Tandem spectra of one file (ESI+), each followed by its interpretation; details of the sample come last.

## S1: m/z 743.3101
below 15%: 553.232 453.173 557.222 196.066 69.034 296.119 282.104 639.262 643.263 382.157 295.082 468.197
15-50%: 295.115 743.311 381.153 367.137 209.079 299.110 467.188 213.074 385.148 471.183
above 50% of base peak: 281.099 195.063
C33H52NaO17+; most likely C33H52O17 as [M+Na]+. No structure assigned. Retention time: 245 s.
Peak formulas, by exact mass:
195.063 = C8H12NaO4+
209.079 = C9H14NaO4+
213.074 = C8H14NaO5+
281.099 = C12H18NaO6+
295.115 = C13H20NaO6+
299.110 = C12H20NaO7+
467.188 = C21H32NaO10+
471.183 = C20H32NaO11+
553.232 = C20H41O17+
743.311 = C33H52NaO17+ (precursor)
Ranked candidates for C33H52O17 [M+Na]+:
COC(=O)CC(C)OC(=O)CC(C)OC(=O)CC(C)OC(=O)CC(C)OC(=O)CC(C)OC(=O)CC(C)OC(=O)CC(C)OC(=O)CC(C)O (in silico), p=0.16
other, p=0.84

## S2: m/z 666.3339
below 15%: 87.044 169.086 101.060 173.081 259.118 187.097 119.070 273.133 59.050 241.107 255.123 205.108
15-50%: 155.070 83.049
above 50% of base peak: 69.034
C30H52NO15+; most likely C30H48O15 as [M+NH4]+. No structure assigned. Likely class: Carboxylic acids and derivatives. Retention time: 242 s.
Peak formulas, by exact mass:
69.034 = C4H5O+
83.049 = C5H7O+
87.044 = C4H7O2+
101.060 = C5H9O2+
155.070 = C8H11O3+
169.086 = C9H13O3+
173.081 = C8H13O4+

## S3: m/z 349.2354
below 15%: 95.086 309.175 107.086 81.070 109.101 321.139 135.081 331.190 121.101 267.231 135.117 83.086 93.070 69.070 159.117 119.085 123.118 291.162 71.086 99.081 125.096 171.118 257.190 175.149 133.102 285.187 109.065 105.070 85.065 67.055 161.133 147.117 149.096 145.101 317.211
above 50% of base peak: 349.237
Composition C19H34NaO4+; not identified further. Another ion of the same compound would help confirm this. Retention time: 247 s.
Peak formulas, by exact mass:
67.055 = C5H7+
69.070 = C5H9+
71.086 = C5H11+
81.070 = C6H9+
83.086 = C6H11+
85.065 = C5H9O+
93.070 = C7H9+
95.086 = C7H11+
99.081 = C6H11O+
105.070 = C8H9+
107.086 = C8H11+
109.065 = C7H9O+
109.101 = C8H13+
119.085 = C9H11+
121.101 = C9H13+
123.118 = C9H15+
125.096 = C8H13O+
133.102 = C10H13+
135.081 = C9H11O+
135.117 = C10H15+
145.101 = C11H13+
147.117 = C11H15+
149.096 = C10H13O+
159.117 = C12H15+
161.133 = C12H17+
171.118 = C13H15+
175.149 = C13H19+
257.190 = C18H25O+ (CH9NaO3 lost)
349.237 = C19H34NaO4+ (precursor)

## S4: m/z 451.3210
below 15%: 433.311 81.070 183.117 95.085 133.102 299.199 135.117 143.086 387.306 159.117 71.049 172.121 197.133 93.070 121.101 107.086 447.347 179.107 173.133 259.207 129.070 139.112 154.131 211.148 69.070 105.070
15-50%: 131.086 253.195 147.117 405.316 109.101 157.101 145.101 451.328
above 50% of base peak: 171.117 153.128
Composition C30H43O3+; not identified further. Retention time: 269 s.
Peak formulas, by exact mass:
71.049 = C4H7O+
81.070 = C6H9+
93.070 = C7H9+
95.085 = C7H11+
107.086 = C8H11+
109.101 = C8H13+
121.101 = C9H13+
129.070 = C10H9+
131.086 = C10H11+
133.102 = C10H13+
135.117 = C10H15+
139.112 = C9H15O+
143.086 = C11H11+
145.101 = C11H13+
147.117 = C11H15+
153.128 = C10H17O+
157.101 = C12H13+
159.117 = C12H15+
171.117 = C13H15+
173.133 = C13H17+
179.107 = C11H15O2+
183.117 = C14H15+
197.133 = C15H17+
253.195 = C19H25+
259.207 = C18H27O+
387.306 = C29H39+ (CH2O2 + H2O lost)
405.316 = C29H41O+ (CH2O2 lost)
433.311 = C30H41O2+ (H2O lost)

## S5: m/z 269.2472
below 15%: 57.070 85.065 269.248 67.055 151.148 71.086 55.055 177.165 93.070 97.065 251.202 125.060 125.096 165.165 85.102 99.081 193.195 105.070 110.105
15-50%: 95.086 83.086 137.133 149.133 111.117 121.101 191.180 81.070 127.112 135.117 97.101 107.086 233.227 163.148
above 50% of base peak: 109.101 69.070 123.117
Level 3: related to FA 18:1, with -CH2 (-14.0157 Da). Formula C17H32O2, [M+H]+. Suggests one CH2 fewer (demethylated form or lower homolog). The formula is firmer than the structure. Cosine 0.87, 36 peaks. Retention time: 275 s.
Peak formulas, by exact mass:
55.055 = C4H7+
57.070 = C4H9+
67.055 = C5H7+
69.070 = C5H9+
71.086 = C5H11+
81.070 = C6H9+
83.086 = C6H11+
85.065 = C5H9O+
85.102 = C6H13+
93.070 = C7H9+
95.086 = C7H11+
97.065 = C6H9O+
97.101 = C7H13+
99.081 = C6H11O+
105.070 = C8H9+
107.086 = C8H11+
109.101 = C8H13+
111.117 = C8H15+
121.101 = C9H13+
123.117 = C9H15+
125.096 = C8H13O+
127.112 = C8H15O+
135.117 = C10H15+
137.133 = C10H17+
151.148 = C11H19+
191.180 = C14H23+ (C3H10O2 lost)
233.227 = C17H29+ (2 H2O lost)
269.248 = C17H33O2+ (precursor)

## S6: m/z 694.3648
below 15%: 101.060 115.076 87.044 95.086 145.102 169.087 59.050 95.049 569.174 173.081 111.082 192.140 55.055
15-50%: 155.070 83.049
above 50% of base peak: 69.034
C32H56NO15+; most likely C32H52O15 as [M+NH4]+. No structure assigned. Likely class: Carboxylic acids and derivatives. Retention time: 244 s.
Peak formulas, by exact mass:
59.050 = C3H7O+
69.034 = C4H5O+
83.049 = C5H7O+
87.044 = C4H7O2+
95.049 = C6H7O+
95.086 = C7H11+
101.060 = C5H9O2+
115.076 = C6H11O2+
145.102 = C11H13+
155.070 = C8H11O3+
169.087 = C9H13O3+
173.081 = C8H13O4+

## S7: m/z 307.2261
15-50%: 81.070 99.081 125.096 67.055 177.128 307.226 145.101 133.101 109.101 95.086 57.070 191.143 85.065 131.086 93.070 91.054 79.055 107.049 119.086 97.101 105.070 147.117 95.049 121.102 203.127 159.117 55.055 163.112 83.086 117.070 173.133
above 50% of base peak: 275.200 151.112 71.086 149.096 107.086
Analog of FA 18:3;O; mass difference +12.0000, +C. Ion C19H31O3+, neutral C19H30O3. The formula is firmer than the structure. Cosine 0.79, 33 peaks. Retention time: 251 s.
Peak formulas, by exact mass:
55.055 = C4H7+
57.070 = C4H9+
67.055 = C5H7+
71.086 = C5H11+
79.055 = C6H7+
81.070 = C6H9+
83.086 = C6H11+
91.054 = C7H7+
93.070 = C7H9+
95.049 = C6H7O+
95.086 = C7H11+
97.101 = C7H13+
99.081 = C6H11O+
105.070 = C8H9+
107.049 = C7H7O+
107.086 = C8H11+
109.101 = C8H13+
117.070 = C9H9+
119.086 = C9H11+
121.102 = C9H13+
125.096 = C8H13O+
131.086 = C10H11+
133.101 = C10H13+
145.101 = C11H13+
147.117 = C11H15+
149.096 = C10H13O+
151.112 = C10H15O+
159.117 = C12H15+
163.112 = C11H15O+
173.133 = C13H17+
177.128 = C12H17O+
191.143 = C13H19O+
307.226 = C19H31O3+ (precursor)

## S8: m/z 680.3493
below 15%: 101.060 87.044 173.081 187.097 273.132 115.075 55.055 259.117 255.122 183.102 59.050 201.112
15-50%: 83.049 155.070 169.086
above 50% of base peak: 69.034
C31H54NO15+; most likely C31H50O15 as [M+NH4]+. No structure assigned. Retention time: 253 s.
Peak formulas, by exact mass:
55.055 = C4H7+
69.034 = C4H5O+
83.049 = C5H7O+
87.044 = C4H7O2+
101.060 = C5H9O2+
115.075 = C6H11O2+
155.070 = C8H11O3+
169.086 = C9H13O3+
173.081 = C8H13O4+
187.097 = C9H15O4+
273.132 = C13H21O6+

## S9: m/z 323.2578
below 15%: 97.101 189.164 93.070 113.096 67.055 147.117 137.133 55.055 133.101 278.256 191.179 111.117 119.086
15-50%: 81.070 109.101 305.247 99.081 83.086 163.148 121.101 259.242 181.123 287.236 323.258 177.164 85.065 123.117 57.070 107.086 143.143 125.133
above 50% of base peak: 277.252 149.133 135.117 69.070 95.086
C20H35O3+; most likely C20H34O3 as [M+H]+. No structure assigned. Likely class: Prenol lipids. Retention time: 247 s.
Peak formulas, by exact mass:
55.055 = C4H7+
57.070 = C4H9+
67.055 = C5H7+
69.070 = C5H9+
81.070 = C6H9+
83.086 = C6H11+
85.065 = C5H9O+
93.070 = C7H9+
95.086 = C7H11+
97.101 = C7H13+
99.081 = C6H11O+
107.086 = C8H11+
109.101 = C8H13+
111.117 = C8H15+
113.096 = C7H13O+
119.086 = C9H11+
121.101 = C9H13+
123.117 = C9H15+
125.133 = C9H17+
133.101 = C10H13+
135.117 = C10H15+
137.133 = C10H17+
143.143 = C9H19O+
147.117 = C11H15+
149.133 = C11H17+
163.148 = C12H19+
177.164 = C13H21+
181.123 = C11H17O2+
189.164 = C14H21+
191.179 = C14H23+
259.242 = C19H31+ (CH2O2 + H2O lost)
277.252 = C19H33O+ (CH2O2 lost)
287.236 = C20H31O+ (2 H2O lost)
305.247 = C20H33O2+ (H2O lost)
323.258 = C20H35O3+ (precursor)
Ranked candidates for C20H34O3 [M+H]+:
Imbricatolic Acid, C=C1CCC2C(C)(C(=O)O)CCCC2(C)C1CCC(C)CCO, p=0.13
other, p=0.87

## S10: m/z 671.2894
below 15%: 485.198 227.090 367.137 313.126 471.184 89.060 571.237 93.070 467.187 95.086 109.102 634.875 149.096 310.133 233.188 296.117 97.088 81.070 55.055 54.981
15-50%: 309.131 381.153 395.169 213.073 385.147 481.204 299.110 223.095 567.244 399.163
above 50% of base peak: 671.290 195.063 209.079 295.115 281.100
C30H48NaO15+; most likely C30H48O15 as [M+Na]+. No structure assigned. Likely class: Carboxylic acids and derivatives. Retention time: 243 s.
Peak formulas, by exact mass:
89.060 = C4H9O2+
93.070 = C7H9+
95.086 = C7H11+
109.102 = C8H13+
195.063 = C8H12NaO4+
209.079 = C9H14NaO4+
213.073 = C8H14NaO5+
223.095 = C10H16NaO4+
227.090 = C9H16NaO5+
281.100 = C12H18NaO6+
295.115 = C13H20NaO6+
299.110 = C12H20NaO7+
309.131 = C14H22NaO6+
313.126 = C13H22NaO7+
385.147 = C16H26NaO9+
467.187 = C21H32NaO10+
481.204 = C22H34NaO10+
485.198 = C21H34NaO11+
671.290 = C30H48NaO15+ (precursor)

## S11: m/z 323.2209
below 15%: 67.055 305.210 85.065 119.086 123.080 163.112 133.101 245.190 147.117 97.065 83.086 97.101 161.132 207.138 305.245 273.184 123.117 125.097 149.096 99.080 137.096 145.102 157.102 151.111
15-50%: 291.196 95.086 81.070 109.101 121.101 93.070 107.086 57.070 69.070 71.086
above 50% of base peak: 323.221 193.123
Level 3: related to FA 18:3;O, with +CO (+27.9949 Da). Ion C19H31O4+, neutral C19H30O4. The scaffold is a hypothesis. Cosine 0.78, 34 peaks. Retention time: 268 s.
Peak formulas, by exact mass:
57.070 = C4H9+
67.055 = C5H7+
69.070 = C5H9+
71.086 = C5H11+
81.070 = C6H9+
83.086 = C6H11+
85.065 = C5H9O+
93.070 = C7H9+
95.086 = C7H11+
97.065 = C6H9O+
97.101 = C7H13+
99.080 = C6H11O+
107.086 = C8H11+
109.101 = C8H13+
119.086 = C9H11+
121.101 = C9H13+
123.080 = C8H11O+
123.117 = C9H15+
125.097 = C8H13O+
133.101 = C10H13+
137.096 = C9H13O+
145.102 = C11H13+
147.117 = C11H15+
149.096 = C10H13O+
151.111 = C10H15O+
161.132 = C12H17+
163.112 = C11H15O+
193.123 = C12H17O2+
207.138 = C13H19O2+
305.210 = C19H29O3+ (H2O lost)
323.221 = C19H31O4+ (precursor)

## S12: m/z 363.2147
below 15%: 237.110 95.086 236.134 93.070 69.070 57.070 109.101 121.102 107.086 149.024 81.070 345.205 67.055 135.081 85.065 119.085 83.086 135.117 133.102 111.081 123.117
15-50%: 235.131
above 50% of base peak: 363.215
C19H32NaO5+; most likely C19H32O5 as [M+Na]+. No structure assigned. Retention time: 250 s.
Peak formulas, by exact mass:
57.070 = C4H9+
69.070 = C5H9+
93.070 = C7H9+
95.086 = C7H11+
107.086 = C8H11+
109.101 = C8H13+
121.102 = C9H13+
235.131 = C12H20NaO3+
237.110 = C11H18NaO4+
363.215 = C19H32NaO5+ (precursor)

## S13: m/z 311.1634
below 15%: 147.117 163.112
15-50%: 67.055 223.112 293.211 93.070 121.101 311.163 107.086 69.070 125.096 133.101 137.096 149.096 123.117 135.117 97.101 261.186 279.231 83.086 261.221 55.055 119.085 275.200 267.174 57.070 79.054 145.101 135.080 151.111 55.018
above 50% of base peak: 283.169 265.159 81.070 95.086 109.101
Composition C20H23O3+; not identified further. Retention time: 264 s.
Peak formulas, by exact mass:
55.018 = C3H3O+
55.055 = C4H7+
57.070 = C4H9+
67.055 = C5H7+
69.070 = C5H9+
79.054 = C6H7+
81.070 = C6H9+
83.086 = C6H11+
93.070 = C7H9+
95.086 = C7H11+
97.101 = C7H13+
107.086 = C8H11+
109.101 = C8H13+
119.085 = C9H11+
121.101 = C9H13+
123.117 = C9H15+
125.096 = C8H13O+
133.101 = C10H13+
135.080 = C9H11O+
135.117 = C10H15+
137.096 = C9H13O+
145.101 = C11H13+
147.117 = C11H15+
149.096 = C10H13O+
151.111 = C10H15O+
163.112 = C11H15O+
223.112 = C16H15O+ (C4H8O2 lost)
265.159 = C19H21O+ (CH2O2 lost)
267.174 = C19H23O+ (CO2 lost)
283.169 = C19H23O2+ (CO lost)
311.163 = C20H23O3+ (precursor)

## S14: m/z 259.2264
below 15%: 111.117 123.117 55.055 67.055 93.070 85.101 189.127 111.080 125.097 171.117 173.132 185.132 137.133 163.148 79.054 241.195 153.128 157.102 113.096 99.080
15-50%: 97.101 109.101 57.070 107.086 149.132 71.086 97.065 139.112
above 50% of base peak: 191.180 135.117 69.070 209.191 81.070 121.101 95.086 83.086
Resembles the [M+H]+ spectrum of Methyl 12-hydroxyoctadecanoate (CCCCCCC(O)CCCCCCCCCCC(=O)OC, m/z 315.2894); the precursor differs by -C4H8. That gives C15H30O3 ([M+H]+). Probably C4H8 fewer (shorter chain); the site is not known. The formula is firmer than the structure. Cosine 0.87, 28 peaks. Retention time: 269 s.
Peak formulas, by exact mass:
55.055 = C4H7+
57.070 = C4H9+
67.055 = C5H7+
69.070 = C5H9+
71.086 = C5H11+
79.054 = C6H7+
81.070 = C6H9+
83.086 = C6H11+
85.101 = C6H13+
93.070 = C7H9+
95.086 = C7H11+
97.065 = C6H9O+
97.101 = C7H13+
107.086 = C8H11+
109.101 = C8H13+
111.080 = C7H11O+
111.117 = C8H15+
121.101 = C9H13+
123.117 = C9H15+
125.097 = C8H13O+
135.117 = C10H15+
137.133 = C10H17+
139.112 = C9H15O+
163.148 = C12H19+ (C3H12O3 lost)
191.180 = C14H23+ (CH8O3 lost)
209.191 = C14H25O+ (CH6O2 lost)

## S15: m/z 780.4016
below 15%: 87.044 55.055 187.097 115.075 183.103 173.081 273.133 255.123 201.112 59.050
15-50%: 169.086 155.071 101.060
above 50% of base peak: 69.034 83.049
C36H62NO17+; most likely C36H58O17 as [M+NH4]+. No structure assigned. Likely class: Carboxylic acids and derivatives. Retention time: 271 s.
Peak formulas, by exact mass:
55.055 = C4H7+
69.034 = C4H5O+
83.049 = C5H7O+
87.044 = C4H7O2+
101.060 = C5H9O2+
115.075 = C6H11O2+
155.071 = C8H11O3+
169.086 = C9H13O3+
173.081 = C8H13O4+
183.103 = C10H15O3+
187.097 = C9H15O4+
255.123 = C13H19O5+
273.133 = C13H21O6+

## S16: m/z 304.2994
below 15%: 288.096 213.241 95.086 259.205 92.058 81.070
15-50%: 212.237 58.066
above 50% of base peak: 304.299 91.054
Composition C21H38N+; not identified further. Likely class: Benzene and substituted derivatives. Retention time: 260 s.
Peak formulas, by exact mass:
58.066 = C3H8N+
91.054 = C7H7+
212.237 = C14H30N+ (C7H8 lost)
304.299 = C21H38N+ (precursor)

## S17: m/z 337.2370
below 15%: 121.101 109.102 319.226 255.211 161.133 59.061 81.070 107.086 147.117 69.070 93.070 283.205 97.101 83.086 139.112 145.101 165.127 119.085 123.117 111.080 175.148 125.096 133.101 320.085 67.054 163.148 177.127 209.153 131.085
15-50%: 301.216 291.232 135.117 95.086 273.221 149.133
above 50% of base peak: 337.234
Formula C20H32O4, ion [M+H]+. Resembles Dihydroagathic acid (C(CC1C(=C)CCC2C(C)(C(=O)O)CCCC12C)C(C)CC(=O)O) but not peak for peak; possibly an isomer. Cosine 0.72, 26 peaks. Retention time: 239 s.
Peak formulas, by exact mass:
81.070 = C6H9+
83.086 = C6H11+
93.070 = C7H9+
95.086 = C7H11+
107.086 = C8H11+
109.102 = C8H13+
119.085 = C9H11+
121.101 = C9H13+
123.117 = C9H15+
133.101 = C10H13+
135.117 = C10H15+
139.112 = C9H15O+
145.101 = C11H13+
147.117 = C11H15+
149.133 = C11H17+
161.133 = C12H17+
163.148 = C12H19+
209.153 = C13H21O2+
255.211 = C19H27+ (CH6O4 lost)
273.221 = C19H29O+ (CH2O2 + H2O lost)
291.232 = C19H31O2+ (CH2O2 lost)
301.216 = C20H29O2+ (2 H2O lost)
337.234 = C20H33O4+ (precursor)

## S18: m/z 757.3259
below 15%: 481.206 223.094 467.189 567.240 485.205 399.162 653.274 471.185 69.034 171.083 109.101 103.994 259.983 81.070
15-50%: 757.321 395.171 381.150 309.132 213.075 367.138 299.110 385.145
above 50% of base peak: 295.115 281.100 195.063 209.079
C34H54NaO17+; most likely C34H54O17 as [M+Na]+. No structure assigned. Likely class: Carboxylic acids and derivatives. Retention time: 254 s.
Peak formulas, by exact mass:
69.034 = C4H5O+
81.070 = C6H9+
109.101 = C8H13+
195.063 = C8H12NaO4+
209.079 = C9H14NaO4+
213.075 = C8H14NaO5+
223.094 = C10H16NaO4+
281.100 = C12H18NaO6+
295.115 = C13H20NaO6+
299.110 = C12H20NaO7+
385.145 = C25H21O4+
395.171 = C20H27O8+
567.240 = C26H40NaO12+
757.321 = C34H54NaO17+ (precursor)

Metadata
Source given for the study: environmental samples
Acquired on: Q Exactive
Preparation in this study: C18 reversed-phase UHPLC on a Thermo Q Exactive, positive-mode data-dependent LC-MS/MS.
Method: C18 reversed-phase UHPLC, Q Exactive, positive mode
Dataset: EMP 500 Metabolomics
Accession: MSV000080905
